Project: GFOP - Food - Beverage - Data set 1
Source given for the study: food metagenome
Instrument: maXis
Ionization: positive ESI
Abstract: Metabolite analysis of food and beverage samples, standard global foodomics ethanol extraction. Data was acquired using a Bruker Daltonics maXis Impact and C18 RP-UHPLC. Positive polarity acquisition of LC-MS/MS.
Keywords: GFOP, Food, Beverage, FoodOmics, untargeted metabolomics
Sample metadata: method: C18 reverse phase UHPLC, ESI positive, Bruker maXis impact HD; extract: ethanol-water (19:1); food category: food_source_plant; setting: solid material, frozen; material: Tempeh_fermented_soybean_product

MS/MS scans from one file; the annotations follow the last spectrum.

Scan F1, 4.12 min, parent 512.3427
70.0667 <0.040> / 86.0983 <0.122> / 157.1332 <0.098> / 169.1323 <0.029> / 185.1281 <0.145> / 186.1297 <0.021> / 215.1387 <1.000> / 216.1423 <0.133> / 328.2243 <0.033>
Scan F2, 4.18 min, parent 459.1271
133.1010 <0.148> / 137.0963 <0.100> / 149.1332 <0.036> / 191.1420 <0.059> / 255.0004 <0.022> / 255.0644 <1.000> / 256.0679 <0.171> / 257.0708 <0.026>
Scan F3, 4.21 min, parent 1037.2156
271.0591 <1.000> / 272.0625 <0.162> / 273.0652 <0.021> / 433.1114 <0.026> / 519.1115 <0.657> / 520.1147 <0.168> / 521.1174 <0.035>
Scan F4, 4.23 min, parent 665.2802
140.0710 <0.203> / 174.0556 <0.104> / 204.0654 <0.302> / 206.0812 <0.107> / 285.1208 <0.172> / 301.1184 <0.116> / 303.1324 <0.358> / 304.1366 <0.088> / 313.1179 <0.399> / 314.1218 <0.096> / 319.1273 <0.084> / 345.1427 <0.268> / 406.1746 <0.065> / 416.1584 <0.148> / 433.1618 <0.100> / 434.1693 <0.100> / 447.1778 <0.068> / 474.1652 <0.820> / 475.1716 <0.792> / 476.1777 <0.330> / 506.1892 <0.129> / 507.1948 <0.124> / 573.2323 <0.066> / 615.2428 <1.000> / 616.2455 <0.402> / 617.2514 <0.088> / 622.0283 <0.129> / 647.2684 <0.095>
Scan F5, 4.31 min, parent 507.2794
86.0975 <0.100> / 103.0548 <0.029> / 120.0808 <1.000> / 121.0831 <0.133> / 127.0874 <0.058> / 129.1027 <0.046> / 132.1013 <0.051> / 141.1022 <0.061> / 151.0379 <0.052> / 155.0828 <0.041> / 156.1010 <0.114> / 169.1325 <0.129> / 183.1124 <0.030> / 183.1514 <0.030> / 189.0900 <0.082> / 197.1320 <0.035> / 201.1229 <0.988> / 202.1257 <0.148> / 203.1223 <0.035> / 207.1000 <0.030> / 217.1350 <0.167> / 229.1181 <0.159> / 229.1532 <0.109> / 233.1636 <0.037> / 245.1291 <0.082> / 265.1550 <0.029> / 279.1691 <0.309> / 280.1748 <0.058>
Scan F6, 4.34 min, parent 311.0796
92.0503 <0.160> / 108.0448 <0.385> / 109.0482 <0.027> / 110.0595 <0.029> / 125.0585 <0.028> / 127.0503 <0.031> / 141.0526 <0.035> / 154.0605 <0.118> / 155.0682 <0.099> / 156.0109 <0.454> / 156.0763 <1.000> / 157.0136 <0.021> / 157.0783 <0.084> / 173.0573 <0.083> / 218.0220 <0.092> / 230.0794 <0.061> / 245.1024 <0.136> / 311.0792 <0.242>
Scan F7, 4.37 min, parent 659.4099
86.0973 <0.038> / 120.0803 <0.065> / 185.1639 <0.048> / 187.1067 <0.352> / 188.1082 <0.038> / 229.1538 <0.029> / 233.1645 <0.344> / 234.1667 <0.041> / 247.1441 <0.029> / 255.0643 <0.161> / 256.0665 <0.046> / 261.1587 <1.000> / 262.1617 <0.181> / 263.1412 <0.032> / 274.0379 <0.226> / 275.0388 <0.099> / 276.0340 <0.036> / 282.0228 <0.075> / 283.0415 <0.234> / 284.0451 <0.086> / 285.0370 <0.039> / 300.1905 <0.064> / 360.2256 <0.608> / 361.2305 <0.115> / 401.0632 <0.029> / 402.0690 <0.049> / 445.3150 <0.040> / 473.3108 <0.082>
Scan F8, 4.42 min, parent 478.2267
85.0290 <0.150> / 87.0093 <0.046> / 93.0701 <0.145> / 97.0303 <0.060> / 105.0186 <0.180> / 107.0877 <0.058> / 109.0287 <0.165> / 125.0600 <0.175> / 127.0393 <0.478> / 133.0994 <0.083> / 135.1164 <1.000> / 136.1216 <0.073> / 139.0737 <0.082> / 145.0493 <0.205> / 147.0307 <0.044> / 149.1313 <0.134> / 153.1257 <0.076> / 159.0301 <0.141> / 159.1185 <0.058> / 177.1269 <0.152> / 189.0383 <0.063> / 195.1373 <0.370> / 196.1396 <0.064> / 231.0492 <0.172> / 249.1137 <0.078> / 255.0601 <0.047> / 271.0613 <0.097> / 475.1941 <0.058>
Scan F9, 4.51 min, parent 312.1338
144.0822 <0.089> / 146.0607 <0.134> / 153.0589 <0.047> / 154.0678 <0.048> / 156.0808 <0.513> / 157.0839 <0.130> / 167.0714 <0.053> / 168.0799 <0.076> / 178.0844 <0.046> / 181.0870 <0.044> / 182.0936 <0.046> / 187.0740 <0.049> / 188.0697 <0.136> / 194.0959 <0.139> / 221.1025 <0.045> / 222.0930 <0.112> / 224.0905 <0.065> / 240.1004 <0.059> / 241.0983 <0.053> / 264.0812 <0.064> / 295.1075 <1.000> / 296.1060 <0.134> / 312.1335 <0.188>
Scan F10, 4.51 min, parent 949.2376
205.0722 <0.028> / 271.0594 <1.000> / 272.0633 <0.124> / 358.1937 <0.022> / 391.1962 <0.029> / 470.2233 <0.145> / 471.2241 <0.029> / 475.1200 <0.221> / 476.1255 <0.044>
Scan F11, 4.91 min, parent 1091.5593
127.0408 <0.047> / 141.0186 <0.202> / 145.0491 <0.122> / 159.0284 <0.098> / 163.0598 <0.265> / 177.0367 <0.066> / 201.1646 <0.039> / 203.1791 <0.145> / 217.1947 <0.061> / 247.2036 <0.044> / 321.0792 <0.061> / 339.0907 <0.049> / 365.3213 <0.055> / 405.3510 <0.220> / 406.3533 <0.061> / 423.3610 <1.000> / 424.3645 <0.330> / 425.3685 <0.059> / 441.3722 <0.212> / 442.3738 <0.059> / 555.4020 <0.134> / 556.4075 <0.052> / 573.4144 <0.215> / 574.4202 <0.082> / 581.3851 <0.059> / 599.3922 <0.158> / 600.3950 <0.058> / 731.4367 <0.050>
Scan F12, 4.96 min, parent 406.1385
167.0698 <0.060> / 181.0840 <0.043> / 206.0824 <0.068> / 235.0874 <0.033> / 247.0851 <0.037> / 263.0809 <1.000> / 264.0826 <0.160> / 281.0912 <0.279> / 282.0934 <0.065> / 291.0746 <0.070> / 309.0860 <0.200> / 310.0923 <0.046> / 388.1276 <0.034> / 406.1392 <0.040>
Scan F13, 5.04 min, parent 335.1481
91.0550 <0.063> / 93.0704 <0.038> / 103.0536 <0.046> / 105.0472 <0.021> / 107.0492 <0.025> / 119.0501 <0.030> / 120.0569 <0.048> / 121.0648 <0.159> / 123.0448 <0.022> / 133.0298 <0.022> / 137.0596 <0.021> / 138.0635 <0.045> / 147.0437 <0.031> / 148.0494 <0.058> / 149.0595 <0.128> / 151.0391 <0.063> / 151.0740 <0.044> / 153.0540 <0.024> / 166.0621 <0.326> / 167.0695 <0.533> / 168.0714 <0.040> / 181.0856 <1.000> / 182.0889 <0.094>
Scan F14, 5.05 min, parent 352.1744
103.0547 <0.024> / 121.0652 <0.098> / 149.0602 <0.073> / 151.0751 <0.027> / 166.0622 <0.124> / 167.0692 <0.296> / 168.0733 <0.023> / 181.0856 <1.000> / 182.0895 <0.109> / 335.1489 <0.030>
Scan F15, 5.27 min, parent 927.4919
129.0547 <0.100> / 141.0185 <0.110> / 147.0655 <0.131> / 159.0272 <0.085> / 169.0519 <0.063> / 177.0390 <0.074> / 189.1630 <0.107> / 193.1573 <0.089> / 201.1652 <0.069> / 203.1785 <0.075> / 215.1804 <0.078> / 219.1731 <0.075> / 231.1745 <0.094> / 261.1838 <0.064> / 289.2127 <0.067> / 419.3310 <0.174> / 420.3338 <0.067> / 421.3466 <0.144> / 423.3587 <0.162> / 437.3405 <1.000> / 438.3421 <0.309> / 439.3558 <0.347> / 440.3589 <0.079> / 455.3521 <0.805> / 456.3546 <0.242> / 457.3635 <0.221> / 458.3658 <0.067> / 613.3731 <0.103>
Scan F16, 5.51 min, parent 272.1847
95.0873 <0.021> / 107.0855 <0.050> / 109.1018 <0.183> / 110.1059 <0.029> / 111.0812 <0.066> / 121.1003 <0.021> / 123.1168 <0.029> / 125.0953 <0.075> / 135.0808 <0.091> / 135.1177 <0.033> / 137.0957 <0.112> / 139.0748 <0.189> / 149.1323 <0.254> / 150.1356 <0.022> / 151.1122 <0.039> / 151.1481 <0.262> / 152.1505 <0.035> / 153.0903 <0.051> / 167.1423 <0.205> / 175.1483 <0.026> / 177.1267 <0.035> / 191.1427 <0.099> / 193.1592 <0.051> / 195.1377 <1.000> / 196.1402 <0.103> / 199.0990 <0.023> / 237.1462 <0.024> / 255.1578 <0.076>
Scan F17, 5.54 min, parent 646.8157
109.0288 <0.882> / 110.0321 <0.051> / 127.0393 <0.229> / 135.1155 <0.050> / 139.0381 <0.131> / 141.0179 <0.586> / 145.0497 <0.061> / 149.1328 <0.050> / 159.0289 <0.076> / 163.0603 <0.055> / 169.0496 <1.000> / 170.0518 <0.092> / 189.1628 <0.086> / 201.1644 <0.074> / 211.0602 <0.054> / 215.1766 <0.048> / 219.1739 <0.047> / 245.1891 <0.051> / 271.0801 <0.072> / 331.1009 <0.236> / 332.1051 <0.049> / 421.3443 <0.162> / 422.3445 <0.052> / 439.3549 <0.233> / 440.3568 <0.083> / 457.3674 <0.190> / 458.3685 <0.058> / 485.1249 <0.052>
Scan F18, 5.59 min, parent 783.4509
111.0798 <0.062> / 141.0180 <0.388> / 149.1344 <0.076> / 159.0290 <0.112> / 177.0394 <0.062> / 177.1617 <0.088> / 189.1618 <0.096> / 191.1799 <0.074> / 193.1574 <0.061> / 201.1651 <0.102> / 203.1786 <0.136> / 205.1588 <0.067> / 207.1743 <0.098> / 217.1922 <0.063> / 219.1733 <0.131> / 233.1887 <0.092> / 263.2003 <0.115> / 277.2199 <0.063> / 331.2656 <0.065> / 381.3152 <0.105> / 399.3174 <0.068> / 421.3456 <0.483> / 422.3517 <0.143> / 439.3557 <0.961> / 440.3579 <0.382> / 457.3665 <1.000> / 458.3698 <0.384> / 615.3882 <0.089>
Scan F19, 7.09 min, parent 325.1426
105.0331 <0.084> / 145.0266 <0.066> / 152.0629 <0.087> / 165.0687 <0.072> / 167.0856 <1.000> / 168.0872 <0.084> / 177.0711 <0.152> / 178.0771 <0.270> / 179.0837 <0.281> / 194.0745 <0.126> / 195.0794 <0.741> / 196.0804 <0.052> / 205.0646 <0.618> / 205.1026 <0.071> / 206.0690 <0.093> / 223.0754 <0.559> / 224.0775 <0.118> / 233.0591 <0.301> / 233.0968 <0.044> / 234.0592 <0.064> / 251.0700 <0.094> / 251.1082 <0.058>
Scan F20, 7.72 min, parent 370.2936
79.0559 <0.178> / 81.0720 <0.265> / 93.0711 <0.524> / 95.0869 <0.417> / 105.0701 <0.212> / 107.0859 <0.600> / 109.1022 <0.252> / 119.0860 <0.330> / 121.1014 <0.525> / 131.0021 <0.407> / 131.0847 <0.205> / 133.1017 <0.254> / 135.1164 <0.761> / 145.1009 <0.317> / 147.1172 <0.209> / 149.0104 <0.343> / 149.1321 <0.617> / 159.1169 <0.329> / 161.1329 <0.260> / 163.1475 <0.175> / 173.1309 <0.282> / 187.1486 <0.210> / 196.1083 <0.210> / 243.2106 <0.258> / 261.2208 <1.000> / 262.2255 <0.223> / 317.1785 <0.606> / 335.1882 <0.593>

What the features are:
F1 (512.3427): Ion C25H46N5O6+, likely [M+H]+ of C25H45N5O6; structure open. Class: Polypeptides.
Peak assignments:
157.1332 C8H17N2O+
185.1281 C9H17N2O2+
F2 (459.1271): The ion is C23H23O10+.
Peak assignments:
133.1010 C10H13+
137.0963 C9H13O+
255.0644 C15H11O4+
F3 (1037.2156): The ion is C48H45O26+.
Peak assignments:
271.0591 C15H11O5+
F4 (665.2802): Ion C34H41N4O10+, likely [M+H]+ of C34H40N4O10; structure open. Class: Tetrapyrroles and derivatives.
Peak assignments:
140.0710 C7H10NO2+
174.0556 C10H8NO2+
204.0654 C11H10NO3+
206.0812 C11H12NO3+
301.1184 C16H17N2O4+
313.1179 C17H17N2O4+
345.1427 C13H21N4O7+
416.1584 C18H26NO10+
433.1618 C21H25N2O8+
434.1693 C21H26N2O8+•
447.1778 C22H27N2O8+
475.1716 C23H27N2O9+
506.1892 C24H30N2O10+•
507.1948 C31H27N2O5+
615.2428 C33H35N4O8+ (CH6O2 lost)
F5 (507.2794): Ion C25H39N4O7+, likely [M+H]+ of C25H38N4O7; structure open. Class: Polypeptides.
Peak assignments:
86.0975 C5H12N+
120.0808 C8H10N+
127.0874 C6H11N2O+
129.1027 C6H13N2O+
141.1022 C7H13N2O+
155.0828 C7H11N2O2+
201.1229 C9H17N2O3+
217.1350 C13H17N2O+
229.1181 C10H17N2O4+
245.1291 C14H17N2O2+
F6 (311.0796): The ion is C12H15N4O4S+. Class: Benzene and substituted derivatives.
Peak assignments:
92.0503 C6H6N+
108.0448 C6H6NO+
154.0605 C6H8N3O2+
156.0109 C6H6NO2S+
156.0763 C6H10N3O2+
173.0573 C6H9N2O4+
245.1024 C12H13N4O2+ (H2O2S lost)
311.0792 C12H15N4O4S+ (precursor)
F7 (659.4099): Ion C34H55N6O7+, likely [M+H]+ of C34H54N6O7; structure open. Class: Polypeptides.
Peak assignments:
120.0803 C8H10N+
300.1905 C9H26N5O6+
360.2256 C15H30N5O5+
F8 (478.2267): Ion C21H36NO11+, likely [M+NH4]+ of C21H32O11; structure open.
Peak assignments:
85.0290 C4H5O2+
93.0701 C7H9+
105.0186 C3H5O4+
109.0287 C6H5O2+
125.0600 C7H9O2+
127.0393 C6H7O3+
135.1164 C10H15+
145.0493 C6H9O4+
159.0301 C6H7O5+
177.1269 C12H17O+
195.1373 C12H19O2+
231.0492 C9H11O7+
249.1137 C14H17O4+
Structure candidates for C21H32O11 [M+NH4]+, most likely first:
CCC=CCC1C(CC(=O)O)CCC1OC1OC(COC(=O)CC(=O)O)C(O)C(O)C1O (in silico) 0.12
something else 0.88
F9 (312.1338): The ion is C17H18N3O3+.
Peak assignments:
144.0822 C10H10N+
146.0607 C9H8NO+
156.0808 C11H10N+
167.0714 C9H11O3+
181.0870 C10H13O3+
182.0936 C8H12N3O2+
194.0959 C14H12N+
222.0930 C15H12NO+ (C2H6N2O2 lost)
241.0983 C14H13N2O2+ (C3H5NO lost)
295.1075 C17H15N2O3+ (NH3 lost)
312.1335 C17H18N3O3+ (precursor)
F10 (949.2376): The ion is C46H45O22+.
Peak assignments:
271.0594 C15H11O5+
470.2233 C34H30O2+•
475.1200 C30H19O6+
Structure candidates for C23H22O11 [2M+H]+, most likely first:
Acetylgenistin, CC(=O)OCC1OC(Oc2cc(O)c3c(=O)c(-c4ccc(O)cc4)coc3c2)C(O)C(O)C1O 0.07
Apigenin 7-O-(6''-O-acetylglucoside), CC(=O)OCC1OC(Oc2cc(O)c3c(=O)cc(-c4ccc(O)cc4)oc3c2)C(O)C(O)C1O 0.04
something else 0.89
F11 (1091.5593): Ion C53H87O23+, likely [M+H]+ of C53H86O23; structure open.
Peak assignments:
141.0186 C6H5O4+
145.0491 C6H9O4+
159.0284 C6H7O5+
163.0598 C6H11O5+
203.1791 C15H23+
217.1947 C16H25+
365.3213 C27H41+
405.3510 C30H45+
423.3610 C30H47O+
441.3722 C30H49O2+
731.4367 C41H63O11+
Structure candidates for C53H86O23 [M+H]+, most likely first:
CC1(C)CC(OC2OCC(O)C(O)C2O)C2(C)CCC3(C)C(=CCC4C5(C)CCC(OC6OC(C(=O)O)C(O)C(O)C6OC6OC(CO)C(O)C(O)C6OC6OC(CO)C(O)C(O)C6O)C(C)(CO)C5CCC43C)C2C1 (in silico) 0.09
CC1(C)CC2C3=CCC4C5(C)CCC(OC6OC(C(=O)O)C(O)C(O)C6OC6OC(CO)C(O)C(O)C6OC6OC(CO)C(O)C(O)C6O)C(C)(CO)C5CCC4(C)C3(C)CCC2(C)CC1OC1OCC(O)C(O)C1O 0.08
something else 0.83
F12 (406.1385): Ion C22H20N3O5+, likely [M+H]+ of C22H19N3O5; structure open.
Peak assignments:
206.0824 C11H12NO3+
263.0809 C16H11N2O2+
281.0912 C16H13N2O3+
309.0860 C17H13N2O4+ (C5H7NO lost)
406.1392 C22H20N3O5+ (precursor)
Structure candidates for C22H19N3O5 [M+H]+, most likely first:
O=C(O)C1CCCN1C(=O)c1cc2c([nH]c3ccccc32)c(-c2ccc(CO)o2)n1 (in silico) 0.21
something else 0.79
F13 (335.1481): Ion C18H23O6+, likely [M+H]+ of C18H22O6; structure open. Class: Stilbenes.
Peak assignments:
91.0550 C7H7+
103.0536 C8H7+
121.0648 C8H9O+
149.0595 C9H9O2+
151.0391 C8H7O3+
166.0621 C9H10O3+•
181.0856 C10H13O3+
F14 (352.1744): Ion C18H26NO6+, likely [M+NH4]+ of C18H22O6; structure open. Class: Stilbenes.
Peak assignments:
121.0652 C8H9O+
149.0602 C9H9O2+
166.0622 C9H10O3+•
181.0856 C10H13O3+
F15 (927.4919): Ion C47H75O18+, likely [M+H]+ of C47H74O18; structure open. Class: Prenol lipids.
Peak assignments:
129.0547 C6H9O3+
141.0185 C6H5O4+
147.0655 C6H11O4+
177.0390 C6H9O6+
201.1652 C15H21+
215.1804 C16H23+
231.1745 C16H23O+
419.3310 C30H43O+
421.3466 C30H45O+
437.3405 C30H45O2+
439.3558 C30H47O2+
455.3521 C30H47O3+
613.3731 C36H53O8+
F16 (272.1847): Ion C14H26NO4+, likely [M+NH4]+ of C14H22O4; structure open.
Peak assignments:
107.0855 C8H11+
109.1018 C8H13+
111.0812 C7H11O+
135.0808 C9H11O+
137.0957 C9H13O+
139.0748 C8H11O2+
149.1323 C11H17+
151.1481 C11H19+
191.1427 C13H19O+ (CH7NO3 lost)
193.1592 C13H21O+ (CH5NO3 lost)
195.1377 C12H19O2+ (C2H7NO2 lost)
F17 (646.8157): No annotation.
F18 (783.4509): Ion C41H67O14+, likely [M+H]+ of C41H66O14; structure open.
Peak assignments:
111.0798 C7H11O+
141.0180 C6H5O4+
159.0290 C6H7O5+
177.0394 C6H9O6+
191.1799 C14H23+
201.1651 C15H21+
205.1588 C14H21O+
207.1743 C14H23O+
263.2003 C17H27O2+
331.2656 C22H35O2+
381.3152 C27H41O+
421.3456 C30H45O+
439.3557 C30H47O2+
457.3665 C30H49O3+
615.3882 C36H55O8+
F19 (325.1426): Ion C20H21O4+, likely [M+H]+ of C20H20O4; structure open.
Peak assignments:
105.0331 C7H5O+
167.0856 C13H11+
177.0711 C14H9+
178.0771 C14H10+•
194.0745 C14H10O+•
205.0646 C15H9O+
205.1026 C16H13+
223.0754 C15H11O2+
233.0968 C17H13O+ (C3H8O3 lost)
251.0700 C16H11O3+ (C4H10O lost)
251.1082 C17H15O2+ (C3H6O2 lost)
Structure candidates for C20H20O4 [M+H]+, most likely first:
diethyl (E)-2,3-diphenylbut-2-enedioate, CCOC(=O)C(=C(C(=O)OCC)c1ccccc1)c1ccccc1 0.34
something else 0.66
F20 (370.2936): The ion is C21H40NO4+.
Peak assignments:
93.0711 C7H9+
95.0869 C7H11+
105.0701 C8H9+
107.0859 C8H11+
109.1022 C8H13+
119.0860 C9H11+
121.1014 C9H13+
133.1017 C10H13+
135.1164 C10H15+
145.1009 C11H13+
147.1172 C11H15+
149.1321 C11H17+
159.1169 C12H15+
161.1329 C12H17+
187.1486 C14H19+
243.2106 C18H27+
261.2208 C18H29O+
